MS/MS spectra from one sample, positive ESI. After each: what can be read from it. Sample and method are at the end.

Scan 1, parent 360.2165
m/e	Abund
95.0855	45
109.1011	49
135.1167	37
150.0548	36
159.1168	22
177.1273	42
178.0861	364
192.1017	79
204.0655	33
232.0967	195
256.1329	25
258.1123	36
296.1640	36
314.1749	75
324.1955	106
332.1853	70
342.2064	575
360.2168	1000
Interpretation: The ion is C21H30NO4+. Likely class: Benzene and substituted derivatives. Eluted at 5.0 min.
Assigned peaks: m/z 95.0855 C7H11+; m/z 109.1011 C8H13+; m/z 135.1167 C10H15+; m/z 150.0548 C8H8NO2+; m/z 177.1273 C12H17O+; m/z 178.0861 C10H12NO2+; m/z 192.1017 C11H14NO2+; m/z 204.0655 C11H10NO3+; m/z 232.0967 C13H14NO3+; m/z 256.1329 C16H18NO2+; m/z 258.1123 C15H16NO3+; m/z 296.1640 C19H22NO2+ loss of C2H8O2; m/z 314.1749 C19H24NO3+ loss of C2H6O; m/z 324.1955 C21H26NO2+ loss of 2 H2O; m/z 332.1853 C19H26NO4+ loss of C2H4; m/z 342.2064 C21H28NO3+ loss of H2O; m/z 360.2168 precursor

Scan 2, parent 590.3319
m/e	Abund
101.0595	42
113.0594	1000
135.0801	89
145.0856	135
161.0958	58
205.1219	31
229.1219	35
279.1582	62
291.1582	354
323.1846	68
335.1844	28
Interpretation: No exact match. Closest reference: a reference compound, C=C(C)C(=O)OCCOCCOCCOc1ccc(C(C)(C)c2ccc(OCCOCCOCCOC(=O)C(=C)C)cc2)cc1 ([M+NH4]+ 646.3586), shifted by -56.0262 (-C3H4O). (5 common, 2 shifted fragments) Likely C32H44O9, observed as [M+NH4]+. The formula is firmer than the structure. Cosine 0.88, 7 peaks. Eluted at 5.8 min.
Assigned peaks: m/z 101.0595 C5H9O2+; m/z 113.0594 C6H9O2+; m/z 135.0801 C9H11O+; m/z 161.0958 C11H13O+; m/z 205.1219 C13H17O2+; m/z 279.1582 C16H23O4+; m/z 291.1582 C17H23O4+; m/z 323.1846 C18H27O5+; m/z 335.1844 C19H27O5+

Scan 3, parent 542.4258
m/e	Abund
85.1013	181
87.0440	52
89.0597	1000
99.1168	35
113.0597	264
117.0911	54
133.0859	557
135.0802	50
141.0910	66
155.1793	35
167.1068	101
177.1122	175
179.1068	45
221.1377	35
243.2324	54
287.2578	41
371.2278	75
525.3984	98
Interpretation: Likely formula C27H56O9 ([M+NH4]+, ion C27H60NO9+). Eluted at 5.4 min.
Assigned peaks: m/z 85.1013 C6H13+; m/z 87.0440 C4H7O2+; m/z 89.0597 C4H9O2+; m/z 113.0597 C6H9O2+; m/z 117.0911 C6H13O2+; m/z 133.0859 C6H13O3+; m/z 135.0802 C9H11O+; m/z 141.0910 C8H13O2+; m/z 167.1068 C10H15O2+; m/z 177.1122 C8H17O4+; m/z 179.1068 C11H15O2+; m/z 243.2324 C15H31O2+; m/z 287.2578 C17H35O3+; m/z 371.2278 C16H35O9+; m/z 525.3984 C27H57O9+ loss of NH3

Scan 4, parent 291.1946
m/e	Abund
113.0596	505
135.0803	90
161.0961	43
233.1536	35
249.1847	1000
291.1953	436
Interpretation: Best ion formula, uncertain: C18H27O3+. Eluted at 4.9 min.
Assigned peaks: m/z 113.0596 C6H9O2+; m/z 135.0803 C9H11O+; m/z 161.0961 C11H13O+; m/z 249.1847 C16H25O2+ loss of C2H2O; m/z 291.1953 precursor

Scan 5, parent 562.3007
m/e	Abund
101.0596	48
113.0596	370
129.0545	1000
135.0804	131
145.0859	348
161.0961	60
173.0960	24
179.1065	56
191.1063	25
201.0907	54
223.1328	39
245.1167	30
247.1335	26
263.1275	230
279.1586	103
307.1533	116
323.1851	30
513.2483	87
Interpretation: Likely formula C30H40O9 ([M+NH4]+, ion C30H44NO9+). Likely class: Benzene and substituted derivatives. Eluted at 5.4 min.
Assigned peaks: m/z 101.0596 C5H9O2+; m/z 113.0596 C6H9O2+; m/z 129.0545 C6H9O3+; m/z 135.0804 C9H11O+; m/z 145.0859 C7H13O3+; m/z 161.0961 C11H13O+; m/z 179.1065 C11H15O2+; m/z 201.0907 C13H13O2+; m/z 263.1275 C15H19O4+; m/z 279.1586 C16H23O4+; m/z 307.1533 C17H23O5+; m/z 513.2483 C29H37O8+ loss of CH7NO

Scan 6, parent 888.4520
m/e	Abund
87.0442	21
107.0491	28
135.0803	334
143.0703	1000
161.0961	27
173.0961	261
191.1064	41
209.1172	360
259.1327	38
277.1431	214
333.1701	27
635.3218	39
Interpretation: Likely formula C50H62O13 ([M+NH4]+, ion C50H66NO13+). Likely class: Benzene and substituted derivatives. Eluted at 5.6 min.
Structure candidates for C50H62O13 [M+NH4]+, most likely first: C=C(C)C(=O)OCC(O)COc1ccc(C(C)(C)c2ccc(OCC(O)COCC(O)COc3ccc(C(C)(C)c4ccc(OCC(O)COC(=O)C(=C)C)cc4)cc3)cc2)cc1 (in silico), p=16%; CC=CC(=O)OCC(O)COc1ccc(C(C)(C)c2ccc(OCC(O)COCC(O)COc3ccc(C(C)(C)c4ccc(OCC(O)COC(=O)C=CC)cc4)cc3)cc2)cc1 (in silico), p=5%; not listed, p=79%
Assigned peaks: m/z 135.0803 C9H11O+; m/z 143.0703 C7H11O3+; m/z 173.0961 C12H13O+; m/z 191.1064 C12H15O2+; m/z 209.1172 C12H17O3+; m/z 277.1431 C16H21O4+

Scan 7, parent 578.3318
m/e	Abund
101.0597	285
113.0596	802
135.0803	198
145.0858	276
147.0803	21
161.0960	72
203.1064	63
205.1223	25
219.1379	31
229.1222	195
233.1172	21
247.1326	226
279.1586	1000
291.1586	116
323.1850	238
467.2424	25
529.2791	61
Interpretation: Likely formula C31H44O9 ([M+NH4]+, ion C31H48NO9+). Eluted at 5.7 min.
Assigned peaks: m/z 101.0597 C5H9O2+; m/z 113.0596 C6H9O2+; m/z 135.0803 C9H11O+; m/z 145.0858 C7H13O3+; m/z 161.0960 C11H13O+; m/z 203.1064 C13H15O2+; m/z 229.1222 C15H17O2+; m/z 247.1326 C15H19O3+; m/z 279.1586 C16H23O4+; m/z 291.1586 C17H23O4+; m/z 323.1850 C18H27O5+; m/z 529.2791 C30H41O8+ loss of CH7NO

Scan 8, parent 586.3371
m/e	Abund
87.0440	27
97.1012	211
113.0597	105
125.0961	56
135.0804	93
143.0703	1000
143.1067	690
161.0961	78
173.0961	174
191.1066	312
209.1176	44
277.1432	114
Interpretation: Likely formula C33H44O8 ([M+NH4]+, ion C33H48NO8+). Likely class: Benzene and substituted derivatives. Eluted at 5.7 min.
Assigned peaks: m/z 97.1012 C7H13+; m/z 113.0597 C6H9O2+; m/z 125.0961 C8H13O+; m/z 135.0804 C9H11O+; m/z 143.0703 C7H11O3+; m/z 143.1067 C8H15O2+; m/z 161.0961 C11H13O+; m/z 173.0961 C12H13O+; m/z 191.1066 C12H15O2+; m/z 209.1176 C12H17O3+; m/z 277.1432 C16H21O4+

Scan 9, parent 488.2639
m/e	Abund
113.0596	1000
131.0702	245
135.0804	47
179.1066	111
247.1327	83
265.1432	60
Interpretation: Likely formula C27H34O7 ([M+NH4]+, ion C27H38NO7+). Likely class: Benzene and substituted derivatives. Eluted at 5.4 min.
Assigned peaks: m/z 113.0596 C6H9O2+; m/z 131.0702 C6H11O3+; m/z 135.0804 C9H11O+; m/z 179.1066 C11H15O2+; m/z 247.1327 C15H19O3+; m/z 265.1432 C15H21O4+

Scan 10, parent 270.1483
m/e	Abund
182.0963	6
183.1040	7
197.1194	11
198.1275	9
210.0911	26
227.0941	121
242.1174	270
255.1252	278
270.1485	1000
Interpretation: Likely formula C17H19NO2 ([M+H]+, ion C17H20NO2+). Eluted at 5.6 min.
Structure candidates, most likely first: ethyl 3-[4-(dimethylamino)phenyl]benzoate, CCOC(=O)c1cccc(-c2ccc(N(C)C)cc2)c1 as [M+H]+, p=21%; ethyl 4-[4-(dimethylamino)phenyl]benzoate, CCOC(=O)c1ccc(-c2ccc(N(C)C)cc2)cc1 as [M+H]+, p=6%; (4-ethoxycarbonylphenyl)-dimethyl-phenylazanium, CCOC(=O)c1ccc([N+](C)(C)c2ccccc2)cc1 as [M]+, p=4%; not listed, p=69%
Assigned peaks: m/z 210.0911 C14H12NO+ loss of C3H8O; m/z 227.0941 C14H13NO2+•; m/z 242.1174 C15H16NO2+ loss of C2H4; m/z 255.1252 C16H17NO2+•; m/z 270.1485 precursor

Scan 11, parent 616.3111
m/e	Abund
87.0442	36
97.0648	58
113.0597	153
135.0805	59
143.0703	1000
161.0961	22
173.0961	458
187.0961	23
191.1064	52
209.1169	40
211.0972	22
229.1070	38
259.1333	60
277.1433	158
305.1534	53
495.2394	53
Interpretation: Likely formula C33H42O10 ([M+NH4]+, ion C33H46NO10+). Likely class: Benzene and substituted derivatives. Eluted at 5.4 min.
Assigned peaks: m/z 97.0648 C6H9O+; m/z 113.0597 C6H9O2+; m/z 135.0805 C9H11O+; m/z 143.0703 C7H11O3+; m/z 173.0961 C12H13O+; m/z 191.1064 C12H15O2+; m/z 259.1333 C16H19O3+; m/z 277.1433 C16H21O4+; m/z 305.1534 C21H21O2+; m/z 495.2394 C29H35O7+

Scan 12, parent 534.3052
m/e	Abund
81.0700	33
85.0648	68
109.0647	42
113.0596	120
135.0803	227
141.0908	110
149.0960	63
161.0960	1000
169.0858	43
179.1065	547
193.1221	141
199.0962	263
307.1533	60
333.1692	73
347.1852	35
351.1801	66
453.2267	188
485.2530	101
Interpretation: Likely formula C29H40O8 ([M+NH4]+, ion C29H44NO8+). Eluted at 5.2 min.
Assigned peaks: m/z 85.0648 C5H9O+; m/z 109.0647 C7H9O+; m/z 113.0596 C6H9O2+; m/z 135.0803 C9H11O+; m/z 141.0908 C8H13O2+; m/z 149.0960 C10H13O+; m/z 161.0960 C11H13O+; m/z 169.0858 C9H13O3+; m/z 179.1065 C11H15O2+; m/z 193.1221 C12H17O2+; m/z 199.0962 C10H15O4+; m/z 307.1533 C17H23O5+; m/z 333.1692 C19H25O5+; m/z 351.1801 C19H27O6+; m/z 453.2267 C27H33O6+ loss of C2H11NO2; m/z 485.2530 C28H37O7+ loss of CH7NO

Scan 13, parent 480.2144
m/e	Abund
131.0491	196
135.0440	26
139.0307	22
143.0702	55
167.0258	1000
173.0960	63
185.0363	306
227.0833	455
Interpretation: Likely formula C25H31ClO6 ([M+NH4]+, ion C25H35ClNO6+). Likely class: Benzene and substituted derivatives. Eluted at 5.1 min.
Assigned peaks: m/z 131.0491 C9H7O+; m/z 143.0702 C7H11O3+; m/z 167.0258 C9H8ClO+; m/z 173.0960 C12H13O+; m/z 185.0363 C9H10ClO2+; m/z 227.0833 C12H16ClO2+

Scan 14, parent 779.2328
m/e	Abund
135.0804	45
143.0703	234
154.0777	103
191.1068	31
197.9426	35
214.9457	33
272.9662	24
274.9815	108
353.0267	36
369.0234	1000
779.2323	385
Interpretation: Unassigned. Eluted at 5.0 min.

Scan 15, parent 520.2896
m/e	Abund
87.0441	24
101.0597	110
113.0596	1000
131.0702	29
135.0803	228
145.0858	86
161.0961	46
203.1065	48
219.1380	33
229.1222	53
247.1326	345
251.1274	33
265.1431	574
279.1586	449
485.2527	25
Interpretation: Likely formula C28H38O8 ([M+NH4]+, ion C28H42NO8+). Likely class: Benzene and substituted derivatives. Eluted at 5.1 min.
Assigned peaks: m/z 101.0597 C5H9O2+; m/z 113.0596 C6H9O2+; m/z 135.0803 C9H11O+; m/z 145.0858 C7H13O3+; m/z 161.0961 C11H13O+; m/z 203.1065 C13H15O2+; m/z 229.1222 C15H17O2+; m/z 247.1326 C15H19O3+; m/z 265.1431 C15H21O4+; m/z 279.1586 C16H23O4+

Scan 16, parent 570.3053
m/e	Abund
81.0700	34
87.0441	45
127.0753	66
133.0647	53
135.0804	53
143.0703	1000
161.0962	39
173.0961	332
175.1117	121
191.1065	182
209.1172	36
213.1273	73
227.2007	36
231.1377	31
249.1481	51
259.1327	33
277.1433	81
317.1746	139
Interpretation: Likely formula C32H40O8 ([M+NH4]+, ion C32H44NO8+). Eluted at 5.5 min.
Assigned peaks: m/z 87.0441 C4H7O2+; m/z 127.0753 C7H11O2+; m/z 133.0647 C9H9O+; m/z 135.0804 C9H11O+; m/z 143.0703 C7H11O3+; m/z 173.0961 C12H13O+; m/z 175.1117 C12H15O+; m/z 191.1065 C12H15O2+; m/z 213.1273 C15H17O+; m/z 249.1481 C15H21O3+; m/z 277.1433 C16H21O4+; m/z 317.1746 C19H25O4+

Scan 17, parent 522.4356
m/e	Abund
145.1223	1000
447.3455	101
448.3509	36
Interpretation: Likely formula C28H56O7 ([M+NH4]+, ion C28H60NO7+). Eluted at 6.1 min.
Assigned peaks: m/z 145.1223 C8H17O2+

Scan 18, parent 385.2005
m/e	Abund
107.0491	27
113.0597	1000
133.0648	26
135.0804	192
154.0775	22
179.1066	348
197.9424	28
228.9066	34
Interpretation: The ion is C23H29O5+. Likely class: Benzene and substituted derivatives. Eluted at 5.0 min.
Assigned peaks: m/z 113.0597 C6H9O2+; m/z 135.0804 C9H11O+; m/z 179.1066 C11H15O2+

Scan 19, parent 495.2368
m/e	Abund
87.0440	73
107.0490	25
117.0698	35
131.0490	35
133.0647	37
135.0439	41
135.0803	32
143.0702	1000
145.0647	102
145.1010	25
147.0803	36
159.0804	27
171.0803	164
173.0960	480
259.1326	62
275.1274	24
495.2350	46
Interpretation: The ion is C29H35O7+. Likely class: Benzene and substituted derivatives. Eluted at 5.2 min.
Assigned peaks: m/z 87.0440 C4H7O2+; m/z 135.0439 C8H7O2+; m/z 143.0702 C7H11O3+; m/z 145.0647 C10H9O+; m/z 171.0803 C12H11O+; m/z 173.0960 C12H13O+; m/z 259.1326 C16H19O3+; m/z 495.2350 precursor

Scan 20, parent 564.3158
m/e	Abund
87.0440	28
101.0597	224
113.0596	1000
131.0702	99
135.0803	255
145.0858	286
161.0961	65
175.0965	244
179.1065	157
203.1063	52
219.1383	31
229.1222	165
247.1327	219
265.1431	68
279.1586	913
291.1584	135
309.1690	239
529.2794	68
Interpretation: Likely formula C30H42O9 ([M+NH4]+, ion C30H46NO9+). Eluted at 5.1 min.
Assigned peaks: m/z 101.0597 C5H9O2+; m/z 113.0596 C6H9O2+; m/z 131.0702 C6H11O3+; m/z 135.0803 C9H11O+; m/z 145.0858 C7H13O3+; m/z 161.0961 C11H13O+; m/z 175.0965 C8H15O4+; m/z 179.1065 C11H15O2+; m/z 203.1063 C13H15O2+; m/z 229.1222 C15H17O2+; m/z 247.1327 C15H19O3+; m/z 265.1431 C15H21O4+; m/z 279.1586 C16H23O4+; m/z 291.1584 C17H23O4+; m/z 309.1690 C17H25O5+; m/z 529.2794 C30H41O8+ loss of H2O + NH3

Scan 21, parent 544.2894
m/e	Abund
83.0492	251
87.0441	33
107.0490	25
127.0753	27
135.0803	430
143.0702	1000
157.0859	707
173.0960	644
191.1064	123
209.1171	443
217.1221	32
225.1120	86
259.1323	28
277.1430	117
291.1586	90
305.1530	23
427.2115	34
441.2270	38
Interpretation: Likely formula C30H38O8 ([M+NH4]+, ion C30H42NO8+). Likely class: Benzene and substituted derivatives. Eluted at 5.1 min.
Structure candidates for C30H38O8 [M+NH4]+, most likely first: C=C(C)C(=O)OCC(O)COc1ccc(C(C)(C)c2ccc(OCC(O)COC(=O)C(=C)CC)cc2)cc1 (in silico), p=13%; not listed, p=87%
Assigned peaks: m/z 83.0492 C5H7O+; m/z 135.0803 C9H11O+; m/z 143.0702 C7H11O3+; m/z 157.0859 C8H13O3+; m/z 173.0960 C12H13O+; m/z 191.1064 C12H15O2+; m/z 209.1171 C12H17O3+; m/z 225.1120 C12H17O4+; m/z 277.1430 C16H21O4+; m/z 291.1586 C17H23O4+

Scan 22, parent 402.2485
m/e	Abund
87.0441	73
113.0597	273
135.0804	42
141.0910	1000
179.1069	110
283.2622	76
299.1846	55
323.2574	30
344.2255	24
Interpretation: Best ion formula, uncertain: C20H36NO7+. Eluted at 5.4 min.
Assigned peaks: m/z 87.0441 C4H7O2+; m/z 113.0597 C6H9O2+; m/z 135.0804 C9H11O+; m/z 141.0910 C8H13O2+; m/z 179.1069 C11H15O2+; m/z 283.2622 C18H35O2+; m/z 299.1846 C16H27O5+

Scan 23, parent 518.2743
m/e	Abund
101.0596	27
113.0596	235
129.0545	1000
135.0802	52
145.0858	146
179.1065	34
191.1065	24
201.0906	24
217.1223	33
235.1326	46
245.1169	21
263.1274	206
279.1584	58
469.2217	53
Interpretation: Likely formula C28H36O8 ([M+NH4]+, ion C28H40NO8+). Likely class: Benzene and substituted derivatives. Eluted at 5.5 min.
Assigned peaks: m/z 113.0596 C6H9O2+; m/z 129.0545 C6H9O3+; m/z 135.0802 C9H11O+; m/z 145.0858 C7H13O3+; m/z 235.1326 C14H19O3+; m/z 263.1274 C15H19O4+; m/z 279.1584 C16H23O4+; m/z 469.2217 C27H33O7+ loss of CH7NO

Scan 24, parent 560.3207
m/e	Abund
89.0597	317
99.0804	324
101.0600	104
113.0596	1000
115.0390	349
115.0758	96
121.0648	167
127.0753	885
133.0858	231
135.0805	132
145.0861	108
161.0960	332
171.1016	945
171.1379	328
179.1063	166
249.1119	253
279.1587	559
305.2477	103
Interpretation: Likely formula C31H42O8 ([M+NH4]+, ion C31H46NO8+). Likely class: Benzene and substituted derivatives. Eluted at 5.8 min.
Assigned peaks: m/z 99.0804 C6H11O+; m/z 101.0600 C5H9O2+; m/z 113.0596 C6H9O2+; m/z 115.0390 C5H7O3+; m/z 115.0758 C6H11O2+; m/z 121.0648 C8H9O+; m/z 127.0753 C7H11O2+; m/z 135.0805 C9H11O+; m/z 145.0861 C7H13O3+; m/z 161.0960 C11H13O+; m/z 171.1016 C9H15O3+; m/z 171.1379 C10H19O2+; m/z 179.1063 C11H15O2+; m/z 249.1119 C14H17O4+; m/z 279.1587 C16H23O4+; m/z 305.2477 C20H33O2+

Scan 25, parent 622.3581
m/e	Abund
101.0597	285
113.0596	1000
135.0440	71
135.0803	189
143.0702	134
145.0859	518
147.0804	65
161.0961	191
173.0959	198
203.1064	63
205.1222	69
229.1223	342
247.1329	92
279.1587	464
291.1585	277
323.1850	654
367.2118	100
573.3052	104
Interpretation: Likely formula C33H48O10 ([M+NH4]+, ion C33H52NO10+). Eluted at 5.7 min.
Assigned peaks: m/z 101.0597 C5H9O2+; m/z 113.0596 C6H9O2+; m/z 135.0440 C8H7O2+; m/z 135.0803 C9H11O+; m/z 143.0702 C7H11O3+; m/z 145.0859 C7H13O3+; m/z 147.0804 C10H11O+; m/z 161.0961 C11H13O+; m/z 173.0959 C12H13O+; m/z 203.1064 C13H15O2+; m/z 205.1222 C13H17O2+; m/z 229.1223 C15H17O2+; m/z 247.1329 C15H19O3+; m/z 279.1587 C16H23O4+; m/z 291.1585 C17H23O4+; m/z 323.1850 C18H27O5+; m/z 367.2118 C20H31O6+; m/z 573.3052 C32H45O9+ loss of CH7NO

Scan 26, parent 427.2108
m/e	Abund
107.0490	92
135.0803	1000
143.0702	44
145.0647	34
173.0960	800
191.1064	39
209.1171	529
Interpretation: The ion is C25H31O6+. Likely class: Benzene and substituted derivatives. Eluted at 5.1 min.
Assigned peaks: m/z 107.0490 C7H7O+; m/z 135.0803 C9H11O+; m/z 143.0702 C7H11O3+; m/z 173.0960 C12H13O+; m/z 209.1171 C12H17O3+

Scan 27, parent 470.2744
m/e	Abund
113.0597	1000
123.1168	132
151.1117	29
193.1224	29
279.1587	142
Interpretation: Likely formula C24H36O8 ([M+NH4]+, ion C24H40NO8+). Eluted at 5.4 min.
Assigned peaks: m/z 113.0597 C6H9O2+; m/z 123.1168 C9H15+; m/z 279.1587 C16H23O4+

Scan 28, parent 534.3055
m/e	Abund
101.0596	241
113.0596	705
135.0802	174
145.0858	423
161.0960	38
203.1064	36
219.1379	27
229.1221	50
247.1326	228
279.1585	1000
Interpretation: Likely formula C29H40O8 ([M+NH4]+, ion C29H44NO8+). Likely class: Benzene and substituted derivatives. Eluted at 5.7 min.
Assigned peaks: m/z 101.0596 C5H9O2+; m/z 113.0596 C6H9O2+; m/z 135.0802 C9H11O+; m/z 145.0858 C7H13O3+; m/z 229.1221 C15H17O2+; m/z 247.1326 C15H19O3+; m/z 279.1585 C16H23O4+

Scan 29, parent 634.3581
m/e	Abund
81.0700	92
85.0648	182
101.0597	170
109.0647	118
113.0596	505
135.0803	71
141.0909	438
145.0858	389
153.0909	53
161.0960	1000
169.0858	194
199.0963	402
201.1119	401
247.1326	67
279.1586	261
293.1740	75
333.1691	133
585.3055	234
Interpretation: Likely formula C34H48O10 ([M+NH4]+, ion C34H52NO10+). Likely class: Benzene and substituted derivatives. Eluted at 6.1 min.
Assigned peaks: m/z 81.0700 C6H9+; m/z 85.0648 C5H9O+; m/z 101.0597 C5H9O2+; m/z 109.0647 C7H9O+; m/z 113.0596 C6H9O2+; m/z 135.0803 C9H11O+; m/z 141.0909 C8H13O2+; m/z 145.0858 C7H13O3+; m/z 153.0909 C9H13O2+; m/z 161.0960 C11H13O+; m/z 169.0858 C9H13O3+; m/z 199.0963 C10H15O4+; m/z 201.1119 C10H17O4+; m/z 247.1326 C15H19O3+; m/z 279.1586 C16H23O4+; m/z 293.1740 C17H25O4+; m/z 333.1691 C19H25O5+; m/z 585.3055 C33H45O9+ loss of CH7NO

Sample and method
Species: Homo sapiens
Mass spectrometer: Q Exactive
Preparation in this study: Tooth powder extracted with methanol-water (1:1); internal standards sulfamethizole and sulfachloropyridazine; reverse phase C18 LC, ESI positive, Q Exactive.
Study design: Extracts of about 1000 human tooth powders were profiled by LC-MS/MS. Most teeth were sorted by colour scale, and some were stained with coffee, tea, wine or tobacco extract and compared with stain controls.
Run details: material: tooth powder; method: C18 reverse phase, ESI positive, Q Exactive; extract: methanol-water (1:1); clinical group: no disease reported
Study: phase2 1000 teeth
